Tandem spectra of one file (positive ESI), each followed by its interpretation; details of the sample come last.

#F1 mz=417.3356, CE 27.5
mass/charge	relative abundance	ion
81.0704	0.245	C6H9+
93.0703	0.344	C7H9+
95.0859	0.264	C7H11+
105.0702	0.244	C8H9+
107.0858	0.389	C8H11+
119.0857	0.235	C9H11+
121.1013	0.267	C9H13+
133.1012	0.192	C10H13+
135.1167	0.174	C10H15+
149.1324	0.572	C11H17+
159.1168	0.195	C12H15+
177.1273	0.205	C12H17O+
189.1635	0.258	C14H21+
417.3361	1.000	C27H45O3+ (precursor)
-> Level 3: related to the [M+H-H2O]+ ion of ChenoDeoxyCholic acid, CC(CCC(=O)O)C1CCC2C3C(O)CC4CC(O)CCC4(C)C3CCC12C, with +C3H6 (+42.0470 Da). Ion formula C27H45O3+. Treat the relationship as a lead only.

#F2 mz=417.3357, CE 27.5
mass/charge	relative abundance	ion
81.0704	0.122	C6H9+
85.0653	0.114	C5H9O+
93.0703	0.162	C7H9+
95.0859	0.118	C7H11+
107.0858	0.218	C8H11+
119.0856	0.107	C9H11+
121.1012	0.134	C9H13+
133.1011	0.103	C10H13+
149.1323	0.224	C11H17+
159.1167	0.105	C12H15+
163.1479	0.111	C12H19+
177.1272	0.144	C12H17O+
189.1636	0.130	C14H21+
417.3365	1.000	C27H45O3+ (precursor)
-> Composition C27H45O3+; not identified further.

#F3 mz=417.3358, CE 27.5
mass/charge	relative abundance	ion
67.0549	0.097	C5H7+
69.0706	0.103	C5H9+
81.0704	0.180	C6H9+
85.0653	0.244	C5H9O+
93.0703	0.135	C7H9+
95.0859	0.340	C7H11+
107.0858	0.254	C8H11+
109.1014	0.181	C8H13+
119.0856	0.123	C9H11+
121.1012	0.167	C9H13+
135.1167	0.115	C10H15+
163.1115	0.111	C11H15O+
399.3284	0.128
417.3367	1.000	C27H45O3+ (precursor)
-> Level 3: related to the [M+H-H2O]+ ion of Panaxatriol, CC1(C)CCCC(C)(C2CCC3(C)C2C(O)CC2C4(C)CCC(O)C(C)(C)C4C(O)CC23C)O1, with -C3H6 (-42.0470 Da). That gives C27H45O3+. The link is tentative.

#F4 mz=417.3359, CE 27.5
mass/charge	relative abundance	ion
81.0705	0.253	C6H9+
85.0653	0.399	C5H9O+
93.0703	0.218	C7H9+
95.0859	0.447	C7H11+
105.0702	0.234	C8H9+
107.0858	0.340	C8H11+
119.0856	0.333	C9H11+
121.1013	0.251	C9H13+
133.1012	0.219	C10H13+
147.1167	0.190	C11H15+
175.1481	1.000	C13H19+
209.1530	0.162
381.3159	0.167	C27H41O+
417.3377	0.874	C27H45O3+ (precursor)
-> Level 3: related to the [M+H-H2O]+ ion of Panaxatriol, CC1(C)CCCC(C)(C2CCC3(C)C2C(O)CC2C4(C)CCC(O)C(C)(C)C4C(O)CC23C)O1, with -C3H6 (-42.0470 Da). Ion formula C27H45O3+. Treat the relationship as a lead only.

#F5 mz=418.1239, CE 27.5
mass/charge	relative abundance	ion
169.0759	0.227	C11H9N2+
195.0551	0.190	C12H7N2O+
197.0707	0.178	C12H9N2O+
213.0656	0.182	C12H9N2O2+
221.0708	0.144	C14H9N2O+
225.0656	0.330	C13H9N2O2+
239.0811	0.197	C14H11N2O2+
271.0710	0.242	C14H11N2O4+
285.0867	0.248	C15H13N2O4+
295.0710	0.255	C16H11N2O4+
313.0813	0.324	C16H13N2O5+
358.1028	0.313	C17H16N3O6+
400.1133	0.419	C19H18N3O7+
418.1236	1.000	C19H20N3O8+ (precursor)
-> Likely formula C19H19N3O8 ([M+H]+, ion C19H20N3O8+). Likely class: Harmala alkaloids.

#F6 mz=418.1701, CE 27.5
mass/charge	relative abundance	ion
55.0551	0.042	C4H7+
57.0343	0.035
69.0343	0.023
85.0290	0.074	C4H5O2+
91.0547	1.000	C7H7+
91.0759	0.033
97.0288	0.037
137.0596	0.074	C8H9O2+
149.0232	0.059	C8H5O3+
166.0863	0.044	C9H12NO2+
167.0700	0.024
193.0859	0.524	C11H13O3+
211.0963	0.188	C11H15O4+
221.0810	0.040	C12H13O4+
-> Likely formula C18H24O10 ([M+NH4]+, ion C18H28NO10+). Likely class: Organooxygen compounds.

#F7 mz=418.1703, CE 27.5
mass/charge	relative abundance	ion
69.0342	0.090	C4H5O+
78.0344	0.080	C5H4N+
79.0548	0.088	C6H7+
81.0341	0.137	C5H5O+
85.0290	0.091	C4H5O2+
97.0653	0.038
106.0291	0.470	C6H4NO+
109.0287	0.084	C6H5O2+
124.0394	1.000	C6H6NO2+
127.0390	0.059	C6H7O3+
180.0654	0.036
250.0707	0.115
268.0813	0.708	C12H14NO6+
418.1702	0.205	C18H28NO10+ (precursor)
-> Composition C18H28NO10+; not identified further.

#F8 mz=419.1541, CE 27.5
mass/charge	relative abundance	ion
69.0342	0.028
81.0341	0.037
85.0290	0.053	C4H5O2+
95.0496	0.049	C6H7O+
97.0289	0.028
101.0600	0.015
109.0286	0.025
111.0444	0.015
121.0285	1.000	C7H5O2+
127.0392	0.021
139.0389	0.181	C7H7O3+
153.0182	0.023
265.0706	0.062
283.0808	0.222	C13H15O7+
-> Likely formula C18H26O11 ([M+H]+, ion C18H27O11+). Likely class: Fatty Acyls.
Chance of each structure for C18H26O11 [M+H]+: CC(O)(COC1OC(COC(=O)c2ccc(O)cc2)C(O)C(O)C1O)C(O)CO (0.21); not listed (0.79)

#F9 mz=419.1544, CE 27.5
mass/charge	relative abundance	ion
69.0342	0.034
81.0340	0.047	C5H5O+
85.0289	0.061	C4H5O2+
95.0496	0.059	C6H7O+
97.0288	0.029
109.0287	0.026
111.0442	0.021
121.0285	1.000	C7H5O2+
127.0391	0.027
139.0388	0.174	C7H7O3+
153.0181	0.052	C7H5O4+
177.0908	0.029
265.0700	0.052
283.0808	0.167	C13H15O7+
-> Likely formula C18H26O11 ([M+H]+, ion C18H27O11+). Likely class: Fatty Acyls.
Chance of each structure for C18H26O11 [M+H]+: CC(O)(COC1OC(COC(=O)c2ccc(O)cc2)C(O)C(O)C1O)C(O)CO (0.21); not listed (0.79)

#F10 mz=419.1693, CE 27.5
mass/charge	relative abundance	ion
85.0653	0.161	C5H9O+
95.0496	0.154	C6H7O+
107.0494	0.151	C7H7O+
159.0803	0.166	C11H11O+
167.0700	0.293	C9H11O3+
170.0724	0.183	C12H10O+•
183.0651	0.242	C9H11O4+
187.0753	0.161	C12H11O2+
217.0858	0.207	C13H13O3+
218.0935	0.151	C13H14O3+•
219.1011	0.443	C13H15O3+
231.1012	0.317	C14H15O3+
369.1328	0.301	C21H21O6+
401.1591	1.000	C22H25O7+
-> Likely formula C22H26O8 ([M+H]+, ion C22H27O8+).
Chance of each structure for C22H26O8 [M+H]+: syringaresinol, COc1cc(C2OCC3C(c4cc(OC)c(O)c(OC)c4)OCC23)cc(OC)c1O (0.17); COc1cc2c(c(OC)c1O)C1c3c(cc(OC)c(O)c3OC)OCC(C2)C1CO (0.09); COc1cc2c(c(OC)c1O)OCC1Cc3cc(OC)c(O)c(OC)c3C2C1CO (0.07); not listed (0.67)

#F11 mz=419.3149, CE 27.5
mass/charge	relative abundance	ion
81.0704	0.253	C6H9+
95.0860	0.370	C7H11+
105.0701	0.233	C8H9+
107.0858	0.387	C8H11+
119.0857	0.338	C9H11+
121.1013	0.324	C9H13+
133.1011	0.512	C10H13+
145.1010	0.229	C11H13+
147.1167	0.333	C11H15+
159.1166	0.262	C12H15+
189.1636	1.000	C14H21+
207.1740	0.261	C14H23O+
383.2941	0.639	C26H39O2+
401.3048	0.655	C26H41O3+
-> Level 3: related to the [M+H-H2O]+ ion of Deoxycholic acid, CC(CCC(=O)O)C1CCC2C3CCC4CC(O)CCC4(C)C3CC(O)C12C, with +C2H4O (+44.0262 Da). Ion formula C26H43O4+. The formula is firmer than the structure.

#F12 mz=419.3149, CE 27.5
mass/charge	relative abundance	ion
95.0859	0.267	C7H11+
105.0702	0.216	C8H9+
107.0858	0.328	C8H11+
119.0856	0.379	C9H11+
121.1012	0.224	C9H13+
133.1011	0.600	C10H13+
135.1167	0.179	C10H15+
147.1167	0.238	C11H15+
151.1115	0.295	C10H15O+
179.1064	0.233
189.1635	1.000	C14H21+
207.1741	0.380	C14H23O+
383.2936	0.279	C26H39O2+
401.3046	0.912	C26H41O3+
-> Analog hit: Deoxycholic acid | CC(CCC(=O)O)C1CCC2C3CCC4CC(O)CCC4(C)C3CC(O)C12C | [M+H-H2O]+ | delta +44.0262 | +C2H4O. Ion formula C26H43O4+. Treat the relationship as a lead only.

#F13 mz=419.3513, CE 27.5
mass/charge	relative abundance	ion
81.0704	0.611	C6H9+
85.0653	0.278	C5H9O+
95.0859	0.383	C7H11+
107.0857	0.292	C8H11+
109.0650	0.496
109.1014	0.215	C8H13+
119.0856	0.266	C9H11+
121.1012	0.212	C9H13+
161.1323	0.264	C12H17+
179.1428	0.607
189.1635	0.327	C14H21+
197.1532	0.206
401.3416	0.382	C27H45O2+
419.3515	1.000	C27H47O3+ (precursor)
-> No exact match. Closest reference: Panaxadiol, CC1(C)CCCC(C)(C2CCC3(C)C2C(O)CC2C4(C)CCC(O)C(C)(C)C4CCC23C)O1 ([M+H]+ 461.3989), shifted by -42.0470 (-C3H6). Formula C27H46O3, [M+H]+. Treat the relationship as a lead only.

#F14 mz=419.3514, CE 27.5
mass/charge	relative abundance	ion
55.0550	0.376	C4H7+
67.0549	0.510	C5H7+
81.0704	0.757	C6H9+
85.0654	0.345	C5H9O+
93.0703	0.489	C7H9+
95.0859	1.000	C7H11+
105.0701	0.497	C8H9+
107.0857	0.785	C8H11+
109.1014	0.941	C8H13+
111.0806	0.522	C7H11O+
119.0856	0.811	C9H11+
121.1013	0.552	C9H13+
133.1011	0.535	C10H13+
147.1165	0.399	C11H15+
-> Composition C27H47O3+; not identified further.
Chance of each structure for C27H46O3 [M+H]+: CC1(C2CCC3(C)C2CCC2C4(C)CCC(O)C(C)(C)C4CCC23C)CCC(O)O1 (in silico) (0.06); CC1C(CCC(C)(O)CO)OC2CC3C4CCC5CCCCC5(C)C4CCC3(C)C21 (0.04); CC1CCC(C2CCC3(C)C2C(O)CC2C4(C)CCC(O)C(C)(C)C4CCC23C)O1 (0.04); not listed (0.86)

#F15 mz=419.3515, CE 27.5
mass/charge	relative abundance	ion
55.0185	0.014
69.9348	0.031
99.0444	0.036
111.0444	0.032
125.0598	0.110	C7H9O2+
141.0547	0.047	C7H9O3+
153.0545	1.000	C8H9O3+
154.0579	0.012
167.0700	0.010
419.3515	0.346	C27H47O3+ (precursor)
-> Likely formula C27H46O3 ([M+H]+, ion C27H47O3+).
Chance of each structure for C27H46O3 [M+H]+: CCCCCCCCCCCCCCCCCCCCC1=CC(=O)C=C(OC)C1=O (in silico) (0.08); COc1c(O)cc(O)cc1CCC(C)CCCC(C)CCCC(C)CCC=C(C)C (0.04); not listed (0.88)

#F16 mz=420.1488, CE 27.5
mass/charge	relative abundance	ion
57.0342	0.023
85.0289	0.044	C4H5O2+
95.0131	0.024
107.0494	1.000	C7H7O+
121.0285	0.038
126.0912	0.026
141.0181	0.047	C6H5O4+
152.0707	0.024
153.0543	0.055	C8H9O3+
209.0806	0.430	C11H13O4+
223.1329	0.036
227.0910	0.240	C11H15O5+
258.1330	0.051	C12H20NO5+
385.1124	0.028
-> Likely formula C17H22O11 ([M+NH4]+, ion C17H26NO11+). Likely class: Organooxygen compounds.

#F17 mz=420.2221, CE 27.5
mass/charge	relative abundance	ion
81.0340	0.188	C5H5O+
85.0289	0.200	C4H5O2+
93.0703	0.208	C7H9+
107.0493	0.245	C7H7O+
121.0286	0.312	C7H5O2+
121.0649	1.000	C8H9O+
167.0702	0.199	C9H11O3+
175.0752	0.227	C11H11O2+
177.1271	0.295	C12H17O+
179.1066	0.973	C11H15O2+
193.1221	0.252	C12H17O2+
205.1224	0.312	C13H17O2+
223.1327	0.990	C13H19O3+
241.1432	0.589	C13H21O4+
-> Likely formula C19H30O9 ([M+NH4]+, ion C19H34NO9+).

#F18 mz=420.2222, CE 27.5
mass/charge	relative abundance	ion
57.0343	0.243	C3H5O+
69.0342	0.245	C4H5O+
73.0291	0.402	C3H5O2+
85.0290	0.350	C4H5O2+
91.0547	1.000	C7H7+
97.0288	0.496	C5H5O2+
115.0392	0.363	C5H7O3+
121.0649	0.632	C8H9O+
133.0495	0.206	C5H9O4+
177.1269	0.151	C12H17O+
179.1066	0.415	C11H15O2+
205.1217	0.147	C13H17O2+
223.1327	0.574	C13H19O3+
241.1435	0.204	C13H21O4+
-> Likely formula C19H30O9 ([M+NH4]+, ion C19H34NO9+).

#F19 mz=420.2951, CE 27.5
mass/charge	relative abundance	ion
81.0705	0.161	C6H9+
85.0290	0.090	C4H5O2+
93.0704	0.131	C7H9+
95.0860	0.137	C7H11+
107.0860	0.117	C8H11+
109.1015	0.176	C8H13+
121.1014	0.051	C9H13+
123.1169	0.686	C9H15+
135.1167	0.321	C10H15+
145.0494	0.088	C6H9O4+
149.1324	0.521	C11H17+
163.0599	0.081	C6H11O5+
198.0970	0.124	C6H16NO6+
205.1949	1.000	C15H25+
-> Likely formula C21H38O7 ([M+NH4]+, ion C21H42NO7+).

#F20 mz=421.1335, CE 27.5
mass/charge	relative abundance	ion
69.0342	0.019
73.0292	0.013
81.0341	0.016
85.0289	0.040	C4H5O2+
97.0286	0.016	C5H5O2+
97.0651	0.014
109.0285	0.015
124.0393	0.012
127.0390	1.000	C6H7O3+
128.0427	0.016
153.0180	0.116
259.1646	0.013
289.0912	0.041	C12H17O8+
315.0695	0.019
-> [M+H]+ of C17H24O12; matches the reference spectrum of Cc1occc(=O)c1OC1OC(COC2OCC(O)(CO)C2O)C(O)C(O)C1O. Isomers are not excluded. (Organic oxygen compounds / Organooxygen compounds). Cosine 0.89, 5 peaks.

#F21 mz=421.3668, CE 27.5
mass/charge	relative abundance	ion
55.0550	0.091	C4H7+
67.0549	0.128	C5H7+
69.0706	0.155	C5H9+
81.0705	0.065	C6H9+
83.0860	0.098	C6H11+
93.0703	0.377	C7H9+
95.0859	0.240	C7H11+
111.0806	0.184
139.0751	0.201	C8H11O2+
153.0907	0.120	C9H13O2+
167.1066	0.089	C10H15O2+
181.1220	0.069	C11H17O2+
403.3572	0.242
421.3672	1.000	C27H49O3+ (precursor)
-> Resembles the [M+H]+ spectrum of Cholestan-3-One (CC(C)CCCC(C)C1CCC2C3CCC4CC(=O)CCC4(C)C3CCC12C, m/z 387.3621); the precursor differs by +H2O2. Likely C27H48O3, observed as [M+H]+. The formula is firmer than the structure.

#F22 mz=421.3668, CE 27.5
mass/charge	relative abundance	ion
55.0550	0.129	C4H7+
57.0707	0.137	C4H9+
69.0706	0.184	C5H9+
71.0862	0.097	C5H11+
81.0705	0.135	C6H9+
83.0497	0.216	C5H7O+
83.0862	0.101	C6H11+
95.0859	0.156	C7H11+
137.0596	0.194	C8H9O2+
161.0961	0.114	C11H13O+
375.3614	0.235	C26H47O+
385.3468	0.113	C27H45O+
403.3568	0.591	C27H47O2+
421.3687	1.000	C27H49O3+ (precursor)
-> Composition C27H49O3+; not identified further.

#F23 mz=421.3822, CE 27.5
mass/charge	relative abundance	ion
81.0704	0.406	C6H9+
93.0703	0.270	C7H9+
95.0859	0.705	C7H11+
105.0702	0.259	C8H9+
107.0858	0.317	C8H11+
109.1014	0.411	C8H13+
119.0856	0.406	C9H11+
121.1012	0.289	C9H13+
123.1169	0.281	C9H15+
133.1011	0.284	C10H13+
147.1167	0.248	C11H15+
201.1634	0.259	C15H21+
203.1792	0.335	C15H23+
421.3827	1.000	C31H49+ (precursor)
-> Composition C31H49+; not identified further.

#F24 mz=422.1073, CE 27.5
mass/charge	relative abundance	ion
69.0342	0.086	C4H5O+
78.0344	0.180	C5H4N+
81.0340	0.234	C5H5O+
85.0289	0.091	C4H5O2+
106.0290	0.786	C6H4NO+
109.0286	0.142	C6H5O2+
124.0394	1.000	C6H6NO2+
127.0391	0.106	C6H7O3+
137.0232	0.575	C7H5O3+
188.0373	0.087
250.0708	0.399	C12H12NO5+
268.0812	0.446	C12H14NO6+
404.0971	0.213	C19H18NO9+
422.1073	0.302	C19H20NO10+ (precursor)
-> Likely formula C19H19NO10 ([M+H]+, ion C19H20NO10+).

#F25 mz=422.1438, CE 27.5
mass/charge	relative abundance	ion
78.0343	0.134	C5H4N+
81.0341	0.159	C5H5O+
85.0290	0.117	C4H5O2+
91.0546	0.098	C7H7+
106.0290	0.656	C6H4NO+
109.0287	0.115	C6H5O2+
124.0394	1.000	C6H6NO2+
137.0595	0.405	C8H9O2+
167.0702	0.085	C9H11O3+
168.0776	0.086
250.0709	0.266	C12H12NO5+
268.0812	0.427	C12H14NO6+
404.1337	0.311	C20H22NO8+
422.1439	0.424	C20H24NO9+ (precursor)
-> Composition C20H24NO9+; not identified further. Likely class: Organooxygen compounds.

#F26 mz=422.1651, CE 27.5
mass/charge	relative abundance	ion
69.0342	0.048	C4H5O+
81.0341	0.064	C5H5O+
85.0290	0.067	C4H5O2+
97.0288	0.050	C5H5O2+
109.0286	0.055	C6H5O2+
127.0389	0.096	C6H7O3+
138.0912	0.040
153.0181	1.000	C7H5O4+
171.0287	0.141	C7H7O5+
207.1020	0.035
207.1378	0.035
225.1484	0.038
297.0596	0.078
315.0707	0.294
-> Likely formula C17H24O11 ([M+NH4]+, ion C17H28NO11+). Likely class: Benzene and substituted derivatives.
Chance of each structure for C17H24O11 [M+NH4]+: CC(O)C(C)OC1OC(COC(=O)c2cc(O)c(O)c(O)c2)C(O)C(O)C1O (in silico) (0.16); not listed (0.84)

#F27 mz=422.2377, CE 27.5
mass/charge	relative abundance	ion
71.0498	0.085	C4H7O+
81.0704	0.315	C6H9+
83.0497	0.076	C5H7O+
85.0289	0.087	C4H5O2+
95.0859	0.113	C7H11+
99.0444	0.265	C5H7O2+
107.0857	0.093	C8H11+
123.1170	0.077	C9H15+
127.0754	0.077	C7H11O2+
137.1323	0.102	C10H17+
145.0858	0.085	C7H13O3+
165.1274	0.104	C11H17O+
183.1378	0.101	C11H19O2+
225.1482	1.000	C13H21O3+
-> Likely formula C19H32O9 ([M+NH4]+, ion C19H36NO9+).

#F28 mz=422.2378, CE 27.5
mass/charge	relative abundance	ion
69.0342	0.269	C4H5O+
83.0497	0.167	C5H7O+
85.0289	0.146	C4H5O2+
95.0859	0.256	C7H11+
97.0650	0.161	C6H9O+
107.0859	0.184	C8H11+
109.0649	0.195	C7H9O+
119.0857	0.175	C9H11+
123.0804	0.201	C8H11O+
135.1167	0.252	C10H15+
151.0751	0.187	C9H11O2+
161.1323	0.152	C12H17+
207.1378	1.000	C13H19O2+
225.1481	0.774	C13H21O3+
-> Likely formula C19H32O9 ([M+NH4]+, ion C19H36NO9+).

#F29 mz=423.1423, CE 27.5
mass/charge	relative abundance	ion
58.9958	0.055	C2H3S+
67.0550	0.056	C5H7+
69.0342	0.060	C4H5O+
69.0706	0.163	C5H9+
85.0289	0.119	C4H5O2+
101.0423	0.386	C5H9S+
140.0704	0.080	C7H10NO2+
172.0425	1.000	C7H10NO2S+
214.0530	0.104	C9H12NO3S+
215.0848	0.052	C9H15N2O2S+
244.0635	0.084	C10H14NO4S+
261.0900	0.142	C10H17N2O4S+
377.1375	0.092	C15H25N2O7S+
423.1427	0.604	C16H27N2O9S+ (precursor)
-> Likely formula C16H26N2O9S ([M+H]+, ion C16H27N2O9S+).

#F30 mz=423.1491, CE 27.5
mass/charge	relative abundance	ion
69.0342	0.254	C4H5O+
81.0341	0.139	C5H5O+
83.0497	0.161	C5H7O+
85.0289	0.424	C4H5O2+
95.0132	0.455	C5H3O2+
97.0287	0.134	C5H5O2+
101.0602	0.099	C5H9O2+
109.0287	0.166	C6H5O2+
113.0235	0.941	C5H5O3+
113.0598	0.225	C6H9O2+
127.0391	0.194	C6H7O3+
129.0546	1.000	C6H9O3+
131.0702	0.134	C6H11O3+
257.0652	0.124	C11H13O7+
-> Tentative composition C17H27O12+.

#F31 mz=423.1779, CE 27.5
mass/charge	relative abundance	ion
71.0498	0.096	C4H7O+
72.0450	0.098	C3H6NO+
78.0377	0.136	C2H8NS+
85.0289	0.140	C4H5O2+
102.0375	0.205	C4H8NS+
103.0391	0.112	C4H7O3+
126.0548	0.157	C6H8NO2+
127.0390	0.117	C6H7O3+
132.0477	0.136	C5H10NOS+
145.0857	0.095	C7H13O3+
149.0741	0.432	C5H13N2OS+
180.0649	0.113	C9H10NO3+
293.1160	1.000	C11H21N2O5S+
405.1706	0.314	C17H29N2O7S+
-> Likely formula C17H30N2O8S ([M+H]+, ion C17H31N2O8S+).
Chance of each structure for C17H30N2O8S [M+H]+: CC(C)(CO)C(O)C(=O)NCCC(=O)NCCSC(=O)CC(O)CCC(=O)O (0.11); CC(O)(CC(=O)O)CC(=O)SCCNC(=O)CCNC(=O)C(O)C(C)(C)CO (in silico) (0.05); not listed (0.84)

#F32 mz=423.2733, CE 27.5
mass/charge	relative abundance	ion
55.0550	0.127	C4H7+
67.0549	1.000	C5H7+
69.0706	0.129	C5H9+
79.0548	0.170	C6H7+
81.0704	0.464	C6H9+
83.0860	0.128	C6H11+
91.0546	0.136	C7H7+
93.0703	0.283	C7H9+
95.0859	0.158	C7H11+
107.0857	0.174	C8H11+
109.1014	0.628	C8H13+
149.1322	0.200	C11H17+
173.1172	0.212	C9H17O3+
423.2735	0.907	C24H39O6+ (precursor)
-> Composition C24H39O6+; not identified further.

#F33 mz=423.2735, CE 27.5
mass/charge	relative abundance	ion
55.0550	0.131	C4H7+
67.0549	1.000	C5H7+
69.0706	0.118	C5H9+
79.0548	0.207	C6H7+
81.0704	0.495	C6H9+
83.0861	0.125	C6H11+
91.0547	0.155	C7H7+
93.0703	0.274	C7H9+
95.0859	0.156	C7H11+
107.0858	0.170	C8H11+
109.1014	0.616	C8H13+
149.1323	0.148	C11H17+
173.1172	0.205	C9H17O3+
423.2735	0.929	C24H39O6+ (precursor)
-> Composition C24H39O6+; not identified further.

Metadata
Organism listed for the study: Quercus aliena var. acutiserrata
Acquired on: Q Exactive
Title: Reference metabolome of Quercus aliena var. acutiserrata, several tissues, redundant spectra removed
